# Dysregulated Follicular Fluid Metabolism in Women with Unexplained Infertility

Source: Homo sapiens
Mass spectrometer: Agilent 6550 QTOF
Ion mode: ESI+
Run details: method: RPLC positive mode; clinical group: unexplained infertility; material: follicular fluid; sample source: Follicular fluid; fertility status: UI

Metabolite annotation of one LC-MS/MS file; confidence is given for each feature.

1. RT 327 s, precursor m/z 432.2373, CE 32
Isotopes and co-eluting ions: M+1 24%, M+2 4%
105.0352 5
105.0691 100 C8H9+
106.0730 14
111.0418 4
119.0471 9
121.0640 58 C8H9O+
131.0847 3
147.0641 4
208.0720 3
Assignment: Likely formula C24H30O6 ([M+NH4]+, ion C24H34NO6+). Estimated probability 0.98.

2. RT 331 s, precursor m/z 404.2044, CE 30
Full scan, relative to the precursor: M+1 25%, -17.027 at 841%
105.0690 100 C8H9+
106.0730 3
111.0436 8 C6H7O2+
119.0479 3
121.0635 54 C8H9O+
129.0524 3
Assignment: Likely formula C22H26O6 ([M+NH4]+, ion C22H30NO6+). Estimated probability 0.95.
Ranked candidates for C22H26O6 [M+NH4]+: Cc1ccc(C2OC3COC(c4ccc(C)cc4)OC3C(C(O)CO)O2)cc1 47%; Cc1ccc(C2OCC(C(O)C(O)C3COC(c4ccc(C)cc4)O3)O2)cc1 9%; Cc1ccccc1C1OC2COC(c3ccccc3C)OC2C(C(O)CO)O1 4%; Cc1ccc(C2OCC(C3OC(c4ccc(C)cc4)OC3C(O)CO)O2)cc1 3%; not listed 37%

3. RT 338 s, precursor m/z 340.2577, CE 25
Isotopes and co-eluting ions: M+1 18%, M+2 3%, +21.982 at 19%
113.1059 61 C6H13N2+
114.0907 100 C6H12NO+
208.1789 11 C12H22N3+
209.1634 97 C12H21N2O+
210.1684 12
226.1894 15 C12H24N3O+
227.1747 60 C12H23N2O2+
228.1777 11
322.2472 79 C18H32N3O2+
340.2578 55 C18H34N3O3+ precursor
Assignment: Composition C18H34N3O3+; not identified further. Class: Lactams. Estimated probability 0.99.

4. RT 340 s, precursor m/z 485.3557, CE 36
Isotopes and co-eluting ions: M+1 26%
102.0906 100 C5H12NO+
103.0940 10
123.1165 15 C9H15+
128.1054 3
182.1152 3
198.1020 3
Assignment: Composition C26H49N2O6+; not identified further. Estimated probability 0.99.

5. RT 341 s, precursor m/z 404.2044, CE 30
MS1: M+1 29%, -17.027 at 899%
105.0336 3
105.0689 100 C8H9+
106.0723 9
111.0439 9 C6H7O2+
117.0536 4
119.0480 4
121.0637 57 C8H9O+
122.0667 6
Assignment: Likely formula C22H26O6 ([M+NH4]+, ion C22H30NO6+). Estimated probability 0.92.
Ranked candidates for C22H26O6 [M+NH4]+: Cc1ccc(C2OC3COC(c4ccc(C)cc4)OC3C(C(O)CO)O2)cc1 47%; Cc1ccc(C2OCC(C(O)C(O)C3COC(c4ccc(C)cc4)O3)O2)cc1 9%; Cc1ccccc1C1OC2COC(c3ccccc3C)OC2C(C(O)CO)O1 4%; Cc1ccc(C2OCC(C3OC(c4ccc(C)cc4)OC3C(O)CO)O2)cc1 3%; not listed 37%

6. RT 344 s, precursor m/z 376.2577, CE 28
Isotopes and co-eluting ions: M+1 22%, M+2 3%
208.1429 7 C11H18N3O+
209.1270 15 C11H17N2O2+
218.1275 7 C12H16N3O+
219.1120 4 C12H15N2O2+
275.1730 16 C16H23N2O2+
292.2000 22 C16H26N3O2+
293.1865 15 C19H23N3+•
302.1839 39 C17H24N3O2+
303.1890 6
376.2573 100 C21H34N3O3+ precursor
Assignment: Composition C21H34N3O3+; not identified further. Class: Benzene and substituted derivatives. Estimated probability 0.94.

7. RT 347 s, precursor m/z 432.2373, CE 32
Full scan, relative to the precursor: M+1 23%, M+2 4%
105.0692 100 C8H9+
106.0713 4
111.0441 5 C6H7O2+
121.0632 34 C8H9O+
123.1142 4
125.0960 3
133.0639 3
159.0637 5 C7H11O4+
216.1206 5
401.2278 5
Assignment: Likely formula C24H30O6 ([M+NH4]+, ion C24H34NO6+). Estimated probability 0.95.

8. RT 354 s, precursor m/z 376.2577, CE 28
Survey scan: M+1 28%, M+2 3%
208.1432 4 C11H18N3O+
209.1274 23 C11H17N2O2+
210.1118 3 C11H16NO3+
218.1280 11 C12H16N3O+
275.1734 12 C16H23N2O2+
292.2010 29 C16H26N3O2+
293.1859 20 C19H23N3+•
302.1852 34 C17H24N3O2+
303.1888 4
376.2578 100 C21H34N3O3+ precursor
Assignment: Composition C21H34N3O3+; not identified further. Class: Benzene and substituted derivatives. Estimated probability 0.94.

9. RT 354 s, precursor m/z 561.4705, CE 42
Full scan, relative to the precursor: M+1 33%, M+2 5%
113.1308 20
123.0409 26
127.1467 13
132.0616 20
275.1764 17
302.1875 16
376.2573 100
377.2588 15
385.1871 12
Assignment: No confident match or formula.

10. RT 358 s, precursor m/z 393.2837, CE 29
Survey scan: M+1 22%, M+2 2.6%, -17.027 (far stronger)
209.1264 4 C11H17N2O2+
292.1994 9 C16H26N3O2+
293.1839 9 C16H25N2O3+
302.1843 14
376.2578 100 C21H34N3O3+
377.2606 16
Assignment: Likely formula C21H33N3O3 ([M+NH4]+, ion C21H37N4O3+). Class: Benzene and substituted derivatives. Estimated probability 0.90.
Ranked candidates for C21H33N3O3 [M+NH4]+: CC(C)(C)C(=O)Nc1cc(NC(=O)C(C)(C)C)cc(NC(=O)C(C)(C)C)c1 55%; N-[3,5-bis(2-methylbutanoylamino)phenyl]-2-methylbutanamide, CCC(C)C(=O)Nc1cc(NC(=O)C(C)CC)cc(NC(=O)C(C)CC)c1 5%; not listed 40%

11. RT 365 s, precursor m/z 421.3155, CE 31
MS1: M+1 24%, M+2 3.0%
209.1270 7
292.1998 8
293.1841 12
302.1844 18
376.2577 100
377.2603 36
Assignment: Unassigned.

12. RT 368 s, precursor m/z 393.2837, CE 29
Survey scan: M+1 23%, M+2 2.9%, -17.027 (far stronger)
209.1263 9 C11H17N2O2+
292.2002 7 C16H26N3O2+
293.1825 11
302.1830 19
303.1850 3
376.2562 100 C21H34N3O3+
377.2596 26
Assignment: Likely formula C21H33N3O3 ([M+NH4]+, ion C21H37N4O3+). Class: Benzene and substituted derivatives. Estimated probability 0.90.
Ranked candidates for C21H33N3O3 [M+NH4]+: CC(C)(C)C(=O)Nc1cc(NC(=O)C(C)(C)C)cc(NC(=O)C(C)(C)C)c1 55%; N-[3,5-bis(2-methylbutanoylamino)phenyl]-2-methylbutanamide, CCC(C)C(=O)Nc1cc(NC(=O)C(C)CC)cc(NC(=O)C(C)CC)c1 5%; not listed 40%

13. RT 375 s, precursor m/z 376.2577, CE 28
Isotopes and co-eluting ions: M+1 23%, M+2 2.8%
209.1270 19 C11H17N2O2+
218.1267 8 C12H16N3O+
219.1113 5 C12H15N2O2+
275.1738 12 C16H23N2O2+
292.1998 29 C16H26N3O2+
293.1848 20 C16H25N2O3+
302.1847 55 C17H24N3O2+
303.1858 6
358.2431 3
376.2581 100 C21H34N3O3+ precursor
Assignment: Composition C21H34N3O3+; not identified further. Class: Benzene and substituted derivatives. Estimated probability 0.94.

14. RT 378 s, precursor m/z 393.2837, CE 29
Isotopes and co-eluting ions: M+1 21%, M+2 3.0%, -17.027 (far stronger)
209.1270 6 C11H17N2O2+
275.1761 3
292.2014 13
293.1844 8 C16H25N2O3+
302.1845 16 C19H26O3+•
303.1897 3
376.2567 100 C21H34N3O3+
377.2592 25
Assignment: Likely formula C21H33N3O3 ([M+NH4]+, ion C21H37N4O3+). Class: Benzene and substituted derivatives. Estimated probability 0.90.
Ranked candidates for C21H33N3O3 [M+NH4]+: CC(C)(C)C(=O)Nc1cc(NC(=O)C(C)(C)C)cc(NC(=O)C(C)(C)C)c1 55%; N-[3,5-bis(2-methylbutanoylamino)phenyl]-2-methylbutanamide, CCC(C)C(=O)Nc1cc(NC(=O)C(C)CC)cc(NC(=O)C(C)CC)c1 5%; not listed 40%

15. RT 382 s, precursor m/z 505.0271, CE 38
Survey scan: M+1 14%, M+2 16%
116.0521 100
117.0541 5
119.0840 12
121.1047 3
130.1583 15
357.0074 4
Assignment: Unassigned.

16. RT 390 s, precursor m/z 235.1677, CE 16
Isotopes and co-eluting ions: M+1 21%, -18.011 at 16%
107.0833 2
114.9793 2
123.0439 3 C7H7O2+
165.1233 2
179.0830 2
179.1060 35 C11H15O2+
180.1053 3
190.1575 5
207.1135 3
235.1671 100 C15H23O2+ precursor
Assignment: Composition C15H23O2+; not identified further. Estimated probability 0.95.

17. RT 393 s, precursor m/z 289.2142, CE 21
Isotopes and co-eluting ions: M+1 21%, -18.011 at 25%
107.0848 17 C8H11+
109.0641 100 C7H9O+
119.0830 21
129.0684 13 C10H9+
135.1158 11 C10H15+
159.1153 16 C12H15+
161.1315 12 C12H17+
242.2451 12
249.1830 23 C16H25O2+
289.2140 39 C19H29O2+ precursor
Assignment: Composition C19H29O2+; not identified further. Class: Steroids and steroid derivatives. Estimated probability 1.00.

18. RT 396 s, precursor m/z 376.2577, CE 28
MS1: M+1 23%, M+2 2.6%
125.0694 4 C6H9N2O+
209.1268 25 C11H17N2O2+
218.1261 10
275.1743 20 C16H23N2O2+
292.1995 36 C16H26N3O2+
293.1838 15 C16H25N2O3+
293.2003 10
302.1852 63 C17H24N3O2+
303.1878 9
376.2579 100 C21H34N3O3+ precursor
Assignment: Composition C21H34N3O3+; not identified further. Class: Benzene and substituted derivatives. Estimated probability 0.94.

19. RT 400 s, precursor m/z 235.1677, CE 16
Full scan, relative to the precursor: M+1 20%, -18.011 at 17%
107.0835 6
109.0999 3 C8H13+
119.0479 4 C8H7O+
123.0789 4 C8H11O+
161.0774 3
173.0938 4
179.1054 45 C11H15O2+
220.1388 4
221.0948 3
235.1679 100 C15H23O2+ precursor
Assignment: Composition C15H23O2+; not identified further. Estimated probability 0.97.

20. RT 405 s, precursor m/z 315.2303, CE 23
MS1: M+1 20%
109.0645 100 C7H9O+
109.1031 3
123.0796 11 C8H11O+
131.0845 4
135.1171 4
145.0997 8 C11H13+
147.1154 4
171.1163 4 C13H15+
297.2196 5 C21H29O+
315.2289 13 C21H31O2+ precursor
Assignment: Composition C21H31O2+; not identified further. Class: Steroids and steroid derivatives. Estimated probability 1.00.

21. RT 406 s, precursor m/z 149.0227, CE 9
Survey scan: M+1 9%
104.0599 1
105.0324 8 C7H5O+
105.0693 3
108.0787 2
116.0484 2
121.0280 12 C7H5O2+
121.0625 2
132.0985 2
133.0995 2
149.0223 100 C8H5O3+ precursor
Assignment: Composition C8H5O3+; not identified further. May be an in-source fragment. Estimated probability 0.98.

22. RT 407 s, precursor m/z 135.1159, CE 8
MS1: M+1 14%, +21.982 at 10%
104.0597 6
105.0696 6 C8H9+
106.0770 5
107.0474 6
107.0848 53 C8H11+
108.0870 7
116.9970 3
119.0853 32 C9H11+
120.0922 9 C9H12+•
135.1160 100 C10H15+ precursor
Assignment: Composition C10H15+; not identified further. Estimated probability 0.99.

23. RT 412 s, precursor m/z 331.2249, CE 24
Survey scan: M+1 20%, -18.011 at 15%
109.0639 100 C7H9O+
116.0522 6
119.0838 15
123.0788 6 C8H11O+
135.1140 6
137.0960 12 C9H13O+
147.1166 11 C11H15+
159.1157 11 C12H15+
253.1923 13 C19H25+
331.2241 19 C21H31O3+ precursor
Assignment: Composition C21H31O3+; not identified further. Class: Steroids and steroid derivatives. Estimated probability 1.00.

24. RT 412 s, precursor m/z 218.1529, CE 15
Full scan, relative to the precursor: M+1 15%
121.1008 2 C9H13+
137.0921 2
145.0991 1
146.0956 2 C10H12N+
149.1297 1
161.0934 2
184.1087 2
191.0822 1
200.1425 20 C14H18N+
218.1529 100 C14H20NO+ precursor
Assignment: Composition C14H20NO+; not identified further. Estimated probability 0.97.

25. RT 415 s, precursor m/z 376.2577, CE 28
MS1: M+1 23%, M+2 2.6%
191.1186 4
208.1440 4 C11H18N3O+
209.1264 19 C11H17N2O2+
218.1276 7 C12H16N3O+
275.1728 12 C16H23N2O2+
292.2001 20 C16H26N3O2+
293.1841 21 C16H25N2O3+
302.1838 38 C17H24N3O2+
303.1884 4
376.2572 100 C21H34N3O3+ precursor
Assignment: Composition C21H34N3O3+; not identified further. Class: Benzene and substituted derivatives. Estimated probability 0.94.

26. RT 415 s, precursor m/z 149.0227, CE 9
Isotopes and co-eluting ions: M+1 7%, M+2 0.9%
105.0675 1
121.0282 17 C7H5O2+
122.0310 3
133.0599 2
133.0727 1
147.0914 1
149.0223 100 C8H5O3+ precursor
Assignment: Composition C8H5O3+; not identified further. May be an in-source fragment. Estimated probability 0.99.

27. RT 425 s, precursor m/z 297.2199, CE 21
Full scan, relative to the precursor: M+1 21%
131.0852 28 C10H11+
135.1160 37 C10H15+
145.0997 37 C11H13+
147.1164 28 C11H15+
171.1153 24 C13H15+
173.1331 24
183.1166 23 C14H15+
239.1773 38 C18H23+
279.2079 23 C21H27+
297.2199 100 C21H29O+ precursor
Assignment: Composition C21H29O+; not identified further. Estimated probability 1.00.

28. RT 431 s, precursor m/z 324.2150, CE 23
107.0478 13 C7H7O+
116.0497 4
119.0476 7 C8H7O+
147.0781 11
148.0226 5
149.0230 100 C8H5O3+
169.0809 5
267.2396 5
275.2001 4
281.1598 5
Assignment: Composition C18H30NO4+; not identified further. Class: Benzene and substituted derivatives. Estimated probability 0.97.
Ranked candidates for C18H26O4 [M+NH4]+: Dipentyl phthalate, CCCCCOC(=O)c1ccccc1C(=O)OCCCCC 30%; not listed 70%

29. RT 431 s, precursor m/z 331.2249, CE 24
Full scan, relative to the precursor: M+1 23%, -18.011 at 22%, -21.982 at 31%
107.0837 9
109.0645 100 C7H9O+
109.1004 11 C8H13+
123.0790 10 C8H11O+
175.1110 8 C12H15O+
177.1261 8 C12H17O+
241.1568 9 C17H21O+
253.1936 10 C19H25+
271.2027 14 C19H27O+
331.2246 11 C21H31O3+ precursor
Assignment: Composition C21H31O3+; not identified further. Class: Steroids and steroid derivatives. Estimated probability 1.00.

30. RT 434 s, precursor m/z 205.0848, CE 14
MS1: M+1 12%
105.0677 7
107.0838 4
114.9467 3
121.0281 9 C7H5O2+
149.0222 100 C8H5O3+
Assignment: Composition C12H13O3+; not identified further. Class: Benzene and substituted derivatives. Estimated probability 1.00.

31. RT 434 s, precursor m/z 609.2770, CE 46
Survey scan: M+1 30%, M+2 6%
120.0803 5
139.0760 6
174.0895 77 C11H12NO+
192.0997 6
195.0634 100 C10H11O4+
224.1243 10
236.1276 12 C13H18NO3+
266.1392 8
365.1843 7 C22H25N2O3+
397.2091 10 C23H29N2O4+
Assignment: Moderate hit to Reserpine, COC(=O)C1C2CC3c4[nH]c5cc(OC)ccc5c4CCN3CC2CC(OC(=O)c2cc(OC)c(OC)c(OC)c2)C1OC; C33H40N2O9 as [M+H]+. The formula is firmer than the structure. Belongs to Alkaloids and derivatives > Yohimbine alkaloids.

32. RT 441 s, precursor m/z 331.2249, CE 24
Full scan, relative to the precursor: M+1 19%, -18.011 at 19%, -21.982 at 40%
109.0646 100 C7H9O+
116.0514 37
123.0785 13
137.0992 10
145.0998 13 C11H13+
147.1162 12 C11H15+
149.0945 15 C10H13O+
157.1005 14 C12H13+
199.1445 9
237.1615 13 C18H21+
Assignment: Composition C21H31O3+; not identified further. Class: Steroids and steroid derivatives. Estimated probability 1.00.
Ranked candidates for C21H30O3 [M+H]+: 16alpha-hydroxyprogesterone, CC(=O)C1C(O)CC2C3CCC4=CC(=O)CCC4(C)C3CCC21C 22%; hydroxyprogesterone, CC(=O)C1(O)CCC2C3CCC4=CC(=O)CCC4(C)C3CCC21C 10%; CC(=O)C1(O)CC(C)C2C3CCC4=CC(=O)CCC4C3CCC21C 7%; CC(=O)OC1(C)CCC2C3CCC4=CC(=O)CCC4C3CCC21C 4%; not listed 57%

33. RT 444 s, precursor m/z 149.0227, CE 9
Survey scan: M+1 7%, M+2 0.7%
105.0318 1
107.0869 1
109.0634 1
121.0274 15 C7H5O2+
149.0228 100 C8H5O3+ precursor
Assignment: Composition C8H5O3+; not identified further. Estimated probability 0.99.

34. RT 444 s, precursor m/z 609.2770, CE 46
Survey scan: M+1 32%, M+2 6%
161.0842 4
174.0900 100 C11H12NO+
195.0631 60 C10H11O4+
227.1127 6
236.1265 6 C13H18NO3+
238.1203 4 C16H16NO+
336.1546 5
365.1812 7
397.2085 12 C23H29N2O4+
448.1913 5
Assignment: Tentative: Reserpine (C33H40N2O9, [M+H]+), COc1cc(C(=O)OC2CC3CN4CCc5c([nH]c6cc(OC)ccc56)C4CC3C(C(=O)OC)C2OC)cc(OC)c1OC, or a close isomer. (Alkaloids and derivatives / Yohimbine alkaloids)

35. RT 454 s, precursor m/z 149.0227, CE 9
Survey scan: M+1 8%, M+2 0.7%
107.0499 2
121.0281 15 C7H5O2+
132.0890 2
149.0227 100 C8H5O3+ precursor
Assignment: Composition C8H5O3+; not identified further. May be an in-source fragment. Estimated probability 0.99.

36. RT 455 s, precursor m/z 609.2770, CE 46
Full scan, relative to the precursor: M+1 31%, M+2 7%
143.0468 12
143.0715 10
160.0739 12 C10H10NO+
166.0786 9
174.0903 81 C11H12NO+
192.1006 8 C11H14NO2+
195.0639 100 C10H11O4+
395.1914 12 C20H29NO7+•
397.2050 14
448.2004 10
Assignment: [M+H]+ of C33H40N2O9. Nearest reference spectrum Reserpine, COC(=O)C1C2CC3c4[nH]c5cc(OC)ccc5c4CCN3CC2CC(OC(=O)c2cc(OC)c(OC)c(OC)c2)C1OC; the fit is partial, so an isomer is as likely. Class: Alkaloids and derivatives / Yohimbine alkaloids.

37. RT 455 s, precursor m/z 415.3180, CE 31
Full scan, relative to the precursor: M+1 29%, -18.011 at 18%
109.1001 29 C8H13+
119.0851 100 C9H11+
121.1010 28 C9H13+
133.1003 91 C10H13+
145.1003 37 C11H13+
147.1156 25 C11H15+
149.1312 16 C11H17+
159.1151 37 C12H15+
173.1317 29 C13H17+
283.2403 21 C21H31+
Assignment: Composition C27H43O3+; not identified further. Estimated probability 1.00.

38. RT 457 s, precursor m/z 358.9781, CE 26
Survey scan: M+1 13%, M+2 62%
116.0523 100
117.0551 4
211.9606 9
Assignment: No annotation.
